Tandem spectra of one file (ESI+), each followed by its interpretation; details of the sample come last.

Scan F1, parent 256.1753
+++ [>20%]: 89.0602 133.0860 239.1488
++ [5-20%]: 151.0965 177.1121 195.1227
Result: pentaethylene glycol, OCCOCCOCCOCCOCCO; C10H22O6, [M+NH4]+. No standard was run. Likely class: Organooxygen compounds. Confidence 0.91. RT = 112 s.
Fragment ions: 89.0602 C4H9O2+ (piece *CCOCCO); 151.0965 C6H15O4+ (piece *OCCOCCOCCO); 177.1121 C8H17O4+ (piece *CCOCCOCCOCCO); 195.1227 C8H19O5+ (piece *OCCOCCOCCOCCO); 239.1488 C10H23O6+ (loss of NH3)
Candidates for C10H22O6 [M+NH4]+, with the chance of each: 0.91 pentaethylene glycol, OCCOCCOCCOCCOCCO; 0.09 something else

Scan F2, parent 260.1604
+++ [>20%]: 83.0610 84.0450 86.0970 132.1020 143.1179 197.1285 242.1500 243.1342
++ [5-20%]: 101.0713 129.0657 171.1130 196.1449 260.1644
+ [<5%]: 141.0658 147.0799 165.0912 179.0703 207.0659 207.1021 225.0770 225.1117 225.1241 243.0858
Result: C11H22N3O4+; most likely C11H21N3O4 as [M+H]+. No structure assigned. Likely class: Carboxylic acids and derivatives. Confidence 0.98. RT = 112 s.
Fragment ions: 83.0610 C4H7N2+; 84.0450 C4H6NO+; 86.0970 C5H12N+; 101.0713 C4H9N2O+; 129.0657 C5H9N2O2+; 132.1020 C6H14NO2+; 141.0658 C6H9N2O2+; 143.1179 C7H15N2O+; 171.1130 C8H15N2O2+ (loss of C3H7NO2); 196.1449 C10H18N3O+ (loss of CH2O2 + H2O); 197.1285 C10H17N2O2+ (loss of CH5NO2); 242.1500 C11H20N3O3+ (loss of H2O); 243.1342 C11H19N2O4+ (loss of NH3)
Candidates for C11H21N3O4 [M+H]+, with the chance of each: 0.13 Gln-Ile, CCC(C)C(NC(=O)C(N)CCC(N)=O)C(=O)O; 0.04 Gln-Leu, CC(C)CC(NC(=O)C(N)CCC(N)=O)C(=O)O; 0.83 something else

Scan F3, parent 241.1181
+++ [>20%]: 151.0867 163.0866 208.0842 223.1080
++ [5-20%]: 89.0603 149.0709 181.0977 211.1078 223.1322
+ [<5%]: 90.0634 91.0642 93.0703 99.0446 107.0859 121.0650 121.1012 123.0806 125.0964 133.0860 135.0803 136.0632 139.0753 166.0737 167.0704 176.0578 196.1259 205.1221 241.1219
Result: C11H17N2O4+; most likely C11H16N2O4 as [M+H]+. No structure assigned. Confidence 0.99. RT = 113 s.
Fragment ions: 89.0603 C4H9O2+; 107.0859 C8H11+; 125.0964 C8H13O+; 149.0709 C8H9N2O+ (loss of C3H8O3); 151.0867 C8H11N2O+ (loss of C3H6O3); 163.0866 C9H11N2O+ (loss of C2H6O3); 181.0977 C9H13N2O2+ (loss of C2H4O2); 208.0842 C10H12N2O3+•; 211.1078 C10H15N2O3+ (loss of CH2O); 223.1080 C11H15N2O3+ (loss of H2O)

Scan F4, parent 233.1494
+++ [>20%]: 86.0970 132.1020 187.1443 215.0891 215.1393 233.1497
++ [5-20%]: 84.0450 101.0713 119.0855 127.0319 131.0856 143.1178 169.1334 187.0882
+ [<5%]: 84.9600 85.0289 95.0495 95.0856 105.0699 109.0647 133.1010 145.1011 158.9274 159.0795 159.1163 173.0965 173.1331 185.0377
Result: C10H21N2O4+; most likely C10H20N2O4 as [M+H]+. No structure assigned. Likely class: Carboxylic acids and derivatives. Confidence 0.97. RT = 115 s.
Fragment ions: 84.0450 C4H6NO+; 85.0289 C4H5O2+; 86.0970 C5H12N+; 95.0495 C6H7O+; 95.0856 C7H11+; 101.0713 C4H9N2O+; 105.0699 C8H9+; 109.0647 C7H9O+; 119.0855 C9H11+; 132.1020 C6H14NO2+; 143.1178 C7H15N2O+ (loss of C3H6O3); 169.1334 C9H17N2O+ (loss of CH2O2 + H2O); 187.1443 C9H19N2O2+ (loss of CH2O2); 215.1393 C10H19N2O3+ (loss of H2O); 233.1497 precursor
Candidates for C10H20N2O4 [M+H]+, with the chance of each: 0.06 Threonylleucine, CC(C)CC(NC(=O)C(N)C(C)O)C(=O)O; 0.04 Thr-Ile, CCC(C)C(NC(=O)C(N)C(C)O)C(=O)O; 0.90 something else

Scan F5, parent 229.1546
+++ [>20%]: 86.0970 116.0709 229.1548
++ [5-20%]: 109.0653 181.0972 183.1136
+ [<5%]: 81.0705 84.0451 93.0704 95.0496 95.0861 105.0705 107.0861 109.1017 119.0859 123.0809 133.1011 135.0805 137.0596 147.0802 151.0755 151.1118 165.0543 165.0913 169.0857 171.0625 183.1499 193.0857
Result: C11H21N2O3+; most likely C11H20N2O3 as [M+H]+. No structure assigned. Likely class: Carboxylic acids and derivatives. Confidence 0.94. RT = 116 s.
Fragment ions: 86.0970 C5H12N+; 109.0653 C7H9O+; 116.0709 C5H10NO2+; 181.0972 C9H13N2O2+ (loss of C2H8O); 183.1136 C9H15N2O2+ (loss of C2H6O); 229.1548 precursor
Candidates for C11H20N2O3 [M+H]+, with the chance of each: 0.27 H-Ile-Pro-OH, CCC(C)C(N)C(=O)N1CCCC1C(=O)O; 0.17 Leucylproline, CC(C)CC(N)C(=O)N1CCCC1C(=O)O; 0.56 something else

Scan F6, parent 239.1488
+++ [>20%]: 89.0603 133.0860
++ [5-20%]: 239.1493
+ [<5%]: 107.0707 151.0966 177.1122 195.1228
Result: The ion is C10H23O6+. Likely class: Organooxygen compounds. Possibly formed in the source. Confidence 1.00. RT = 117 s.
Fragment ions: 89.0603 C4H9O2+; 177.1122 C8H17O4+ (loss of C2H6O2); 239.1493 precursor

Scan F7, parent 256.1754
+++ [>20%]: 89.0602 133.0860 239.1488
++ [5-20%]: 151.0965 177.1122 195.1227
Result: pentaethylene glycol, OCCOCCOCCOCCOCCO; C10H22O6, [M+NH4]+. No standard was run. Likely class: Organooxygen compounds. Confidence 0.91. RT = 118 s.
Fragment ions: 89.0602 C4H9O2+ (piece *CCOCCO); 151.0965 C6H15O4+ (piece *OCCOCCOCCO); 177.1122 C8H17O4+ (piece *CCOCCOCCOCCO); 195.1227 C8H19O5+ (piece *OCCOCCOCCOCCO); 239.1488 C10H23O6+ (loss of NH3)
Candidates for C10H22O6 [M+NH4]+, with the chance of each: 0.91 pentaethylene glycol, OCCOCCOCCOCCOCCO; 0.09 something else

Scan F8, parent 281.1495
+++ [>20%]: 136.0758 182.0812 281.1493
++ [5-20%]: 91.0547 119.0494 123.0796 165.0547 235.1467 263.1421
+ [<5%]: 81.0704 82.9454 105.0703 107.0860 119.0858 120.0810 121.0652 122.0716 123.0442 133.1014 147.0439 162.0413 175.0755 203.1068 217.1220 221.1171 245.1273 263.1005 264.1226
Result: C14H21N2O4+; most likely C14H20N2O4 as [M+H]+. No structure assigned. Likely class: Carboxylic acids and derivatives. Confidence 0.95. RT = 118 s.
Fragment ions: 91.0547 C7H7+; 119.0494 C8H7O+; 136.0758 C8H10NO+; 165.0547 C9H9O3+; 182.0812 C9H12NO3+ (loss of C5H9NO); 281.1493 precursor
Candidates for C14H20N2O4 [M+H]+, with the chance of each: 0.07 2-(5-aminopentanoylamino)-3-(4-hydroxyphenyl)propanoic acid, NCCCCC(=O)NC(Cc1ccc(O)cc1)C(=O)O; 0.06 Val-Tyr, CC(C)C(N)C(=O)NC(Cc1ccc(O)cc1)C(=O)O; 0.87 something else

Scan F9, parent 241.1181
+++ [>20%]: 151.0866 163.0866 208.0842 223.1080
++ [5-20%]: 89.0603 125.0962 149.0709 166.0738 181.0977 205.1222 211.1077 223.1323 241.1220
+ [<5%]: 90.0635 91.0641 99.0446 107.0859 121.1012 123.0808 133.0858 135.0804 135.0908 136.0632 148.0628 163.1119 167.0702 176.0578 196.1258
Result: C11H17N2O4+; most likely C11H16N2O4 as [M+H]+. No structure assigned. Confidence 0.99. RT = 119 s.
Fragment ions: 89.0603 C4H9O2+; 107.0859 C8H11+; 125.0962 C8H13O+; 149.0709 C8H9N2O+ (loss of C3H8O3); 151.0866 C8H11N2O+ (loss of C3H6O3); 163.0866 C9H11N2O+ (loss of C2H6O3); 181.0977 C9H13N2O2+ (loss of C2H4O2); 208.0842 C10H12N2O3+•; 211.1077 C10H15N2O3+ (loss of CH2O); 223.1080 C11H15N2O3+ (loss of H2O)

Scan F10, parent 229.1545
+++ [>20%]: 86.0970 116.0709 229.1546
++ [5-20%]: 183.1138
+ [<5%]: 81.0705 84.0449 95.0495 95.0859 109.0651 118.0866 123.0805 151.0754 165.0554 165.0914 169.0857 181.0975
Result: C11H21N2O3+; most likely C11H20N2O3 as [M+H]+. No structure assigned. Likely class: Carboxylic acids and derivatives. Confidence 0.95. RT = 122 s.
Fragment ions: 86.0970 C5H12N+; 109.0651 C7H9O+; 116.0709 C5H10NO2+; 181.0975 C9H13N2O2+ (loss of C2H8O); 183.1138 C9H15N2O2+ (loss of C2H6O); 229.1546 precursor
Candidates for C11H20N2O3 [M+H]+, with the chance of each: 0.28 H-Ile-Pro-OH, CCC(C)C(N)C(=O)N1CCCC1C(=O)O; 0.17 Leucylproline, CC(C)CC(N)C(=O)N1CCCC1C(=O)O; 0.55 something else

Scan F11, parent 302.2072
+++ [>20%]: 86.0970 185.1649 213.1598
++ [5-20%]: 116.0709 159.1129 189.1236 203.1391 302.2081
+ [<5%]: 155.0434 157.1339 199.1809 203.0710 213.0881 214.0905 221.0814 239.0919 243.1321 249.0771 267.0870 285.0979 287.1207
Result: C14H28N3O4+; most likely C14H27N3O4 as [M+H]+. No structure assigned. Confidence 0.97. RT = 124 s.
Fragment ions: 86.0970 C5H12N+; 116.0709 C5H10NO2+; 157.1339 C8H17N2O+; 159.1129 C7H15N2O2+; 185.1649 C10H21N2O+; 189.1236 C8H17N2O3+; 203.1391 C9H19N2O3+ (loss of C5H9NO); 213.1598 C11H21N2O2+ (loss of C3H7NO2); 302.2081 precursor
Candidates for C14H27N3O4 [M+H]+, with the chance of each: 0.06 Ile-Val-Ala, CCC(C)C(N)C(=O)NC(C(=O)NC(C)C(=O)O)C(C)C; 0.04 Leu-Val-Ala, CC(C)CC(N)C(=O)NC(C(=O)NC(C)C(=O)O)C(C)C; 0.90 something else

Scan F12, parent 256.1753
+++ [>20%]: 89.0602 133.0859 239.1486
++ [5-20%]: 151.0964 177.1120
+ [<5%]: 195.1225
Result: pentaethylene glycol, OCCOCCOCCOCCOCCO; C10H22O6, [M+NH4]+. No standard was run. Likely class: Organooxygen compounds. Confidence 0.91. RT = 124 s.
Fragment ions: 89.0602 C4H9O2+ (piece *CCOCCO); 151.0964 C6H15O4+ (piece *OCCOCCOCCO); 177.1120 C8H17O4+ (piece *CCOCCOCCOCCO); 195.1225 C8H19O5+ (piece *OCCOCCOCCOCCO); 239.1486 C10H23O6+ (loss of NH3)
Candidates for C10H22O6 [M+NH4]+, with the chance of each: 0.91 pentaethylene glycol, OCCOCCOCCOCCOCCO; 0.09 something else

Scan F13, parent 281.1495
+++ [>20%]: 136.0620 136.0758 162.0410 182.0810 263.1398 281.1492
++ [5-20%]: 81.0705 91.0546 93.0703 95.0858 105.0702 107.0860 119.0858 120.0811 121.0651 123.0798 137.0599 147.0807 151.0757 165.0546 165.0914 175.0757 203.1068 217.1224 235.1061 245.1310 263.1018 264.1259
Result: C14H21N2O4+; most likely C14H20N2O4 as [M+H]+. No structure assigned. Likely class: Carboxylic acids and derivatives. Confidence 0.81. RT = 124 s.
Fragment ions: 81.0705 C6H9+; 91.0546 C7H7+; 93.0703 C7H9+; 95.0858 C7H11+; 105.0702 C8H9+; 107.0860 C8H11+; 119.0858 C9H11+; 120.0811 C8H10N+; 121.0651 C8H9O+; 136.0758 C8H10NO+; 137.0599 C8H9O2+; 147.0807 C10H11O+; 151.0757 C9H11O2+; 165.0546 C9H9O3+; 165.0914 C10H13O2+; 175.0757 C11H11O2+; 182.0810 C9H12NO3+ (loss of C5H9NO); 203.1068 C13H15O2+ (loss of CH6N2O2); 263.1398 C14H19N2O3+ (loss of H2O); 281.1492 precursor

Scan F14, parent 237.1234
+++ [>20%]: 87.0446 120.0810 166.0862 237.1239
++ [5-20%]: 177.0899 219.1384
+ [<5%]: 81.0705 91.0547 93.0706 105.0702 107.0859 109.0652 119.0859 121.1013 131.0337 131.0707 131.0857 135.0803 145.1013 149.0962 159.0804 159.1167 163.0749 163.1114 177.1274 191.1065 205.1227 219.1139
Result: C12H17N2O3+; most likely C12H16N2O3 as [M+H]+. No structure assigned. Confidence 0.96. RT = 125 s.
Fragment ions: 87.0446 C4H7O2+; 107.0859 C8H11+; 120.0810 C8H10N+; 149.0962 C10H13O+ (loss of C2H4N2O2); 159.0804 C11H11O+ (loss of CH6N2O2); 166.0862 C9H12NO2+ (loss of C3H5NO); 219.1139 C12H15N2O2+ (loss of H2O); 237.1239 precursor

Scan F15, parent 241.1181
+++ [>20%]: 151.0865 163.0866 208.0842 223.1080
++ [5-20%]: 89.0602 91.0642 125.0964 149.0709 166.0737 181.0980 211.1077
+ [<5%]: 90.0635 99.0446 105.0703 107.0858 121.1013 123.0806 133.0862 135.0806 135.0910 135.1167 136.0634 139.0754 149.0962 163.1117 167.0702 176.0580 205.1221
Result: C11H17N2O4+; most likely C11H16N2O4 as [M+H]+. No structure assigned. Confidence 0.98. RT = 125 s.
Fragment ions: 89.0602 C4H9O2+; 107.0858 C8H11+; 125.0964 C8H13O+; 149.0709 C8H9N2O+ (loss of C3H8O3); 151.0865 C8H11N2O+ (loss of C3H6O3); 163.0866 C9H11N2O+ (loss of C2H6O3); 181.0980 C9H13N2O2+ (loss of C2H4O2); 208.0842 C10H12N2O3+•; 211.1077 C10H15N2O3+ (loss of CH2O); 223.1080 C11H15N2O3+ (loss of H2O)

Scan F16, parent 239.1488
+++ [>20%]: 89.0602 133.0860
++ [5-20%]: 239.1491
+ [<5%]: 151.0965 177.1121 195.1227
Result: The ion is C10H23O6+. Likely class: Organooxygen compounds. Possibly formed in the source. Confidence 1.00. RT = 129 s.
Fragment ions: 89.0602 C4H9O2+; 177.1121 C8H17O4+ (loss of C2H6O2); 239.1491 precursor

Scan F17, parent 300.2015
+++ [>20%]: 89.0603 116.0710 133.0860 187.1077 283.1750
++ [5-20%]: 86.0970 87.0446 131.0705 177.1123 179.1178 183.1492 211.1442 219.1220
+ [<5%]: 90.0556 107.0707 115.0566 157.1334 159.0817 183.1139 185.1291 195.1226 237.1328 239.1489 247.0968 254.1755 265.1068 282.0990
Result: The ion is C12H30NO7+. Confidence 1.00. RT = 129 s.
Fragment ions: 87.0446 C4H7O2+; 89.0603 C4H9O2+; 131.0705 C6H11O3+; 195.1226 C8H19O5+; 239.1489 C10H23O6+ (loss of C2H7NO); 283.1750 C12H27O7+ (loss of NH3)

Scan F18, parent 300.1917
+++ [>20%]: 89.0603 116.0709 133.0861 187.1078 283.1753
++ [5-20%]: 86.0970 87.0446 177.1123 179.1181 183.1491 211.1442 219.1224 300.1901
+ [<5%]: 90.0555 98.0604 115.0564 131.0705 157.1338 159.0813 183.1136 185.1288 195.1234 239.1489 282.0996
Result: C14H26N3O4+; most likely C14H25N3O4 as [M+H]+. No structure assigned. Confidence 0.93. RT = 130 s.
Fragment ions: 86.0970 C5H12N+; 87.0446 C4H7O2+; 116.0709 C5H10NO2+; 179.1181 C10H15N2O+; 183.1491 C10H19N2O+; 187.1078 C8H15N2O3+; 211.1442 C11H19N2O2+ (loss of C3H7NO2); 300.1901 precursor

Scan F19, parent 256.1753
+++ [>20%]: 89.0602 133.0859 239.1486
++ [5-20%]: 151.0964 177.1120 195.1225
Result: pentaethylene glycol, OCCOCCOCCOCCOCCO; C10H22O6, [M+NH4]+. No standard was run. Likely class: Organooxygen compounds. Confidence 0.91. RT = 130 s.
Fragment ions: 89.0602 C4H9O2+ (piece *CCOCCO); 151.0964 C6H15O4+ (piece *OCCOCCOCCO); 177.1120 C8H17O4+ (piece *CCOCCOCCOCCO); 195.1225 C8H19O5+ (piece *OCCOCCOCCOCCO); 239.1486 C10H23O6+ (loss of NH3)
Candidates for C10H22O6 [M+NH4]+, with the chance of each: 0.91 pentaethylene glycol, OCCOCCOCCOCCOCCO; 0.09 something else

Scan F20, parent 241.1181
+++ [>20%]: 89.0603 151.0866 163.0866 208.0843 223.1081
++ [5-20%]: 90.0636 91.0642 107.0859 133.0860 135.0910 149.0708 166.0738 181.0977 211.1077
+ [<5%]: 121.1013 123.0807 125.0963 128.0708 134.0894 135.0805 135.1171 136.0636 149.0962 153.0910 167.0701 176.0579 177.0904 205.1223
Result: C11H17N2O4+; most likely C11H16N2O4 as [M+H]+. No structure assigned. Confidence 0.95. RT = 131 s.
Fragment ions: 89.0603 C4H9O2+; 107.0859 C8H11+; 125.0963 C8H13O+; 149.0708 C8H9N2O+ (loss of C3H8O3); 151.0866 C8H11N2O+ (loss of C3H6O3); 163.0866 C9H11N2O+ (loss of C2H6O3); 167.0701 C9H11O3+ (loss of C2H6N2O); 181.0977 C9H13N2O2+ (loss of C2H4O2); 208.0843 C10H12N2O3+•; 211.1077 C10H15N2O3+ (loss of CH2O); 223.1081 C11H15N2O3+ (loss of H2O)

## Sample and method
Source given for the study: environmental samples
Instrument: Q Exactive
Extract: PPL solid-phase extraction
Material: seawater dissolved organic matter
Dataset: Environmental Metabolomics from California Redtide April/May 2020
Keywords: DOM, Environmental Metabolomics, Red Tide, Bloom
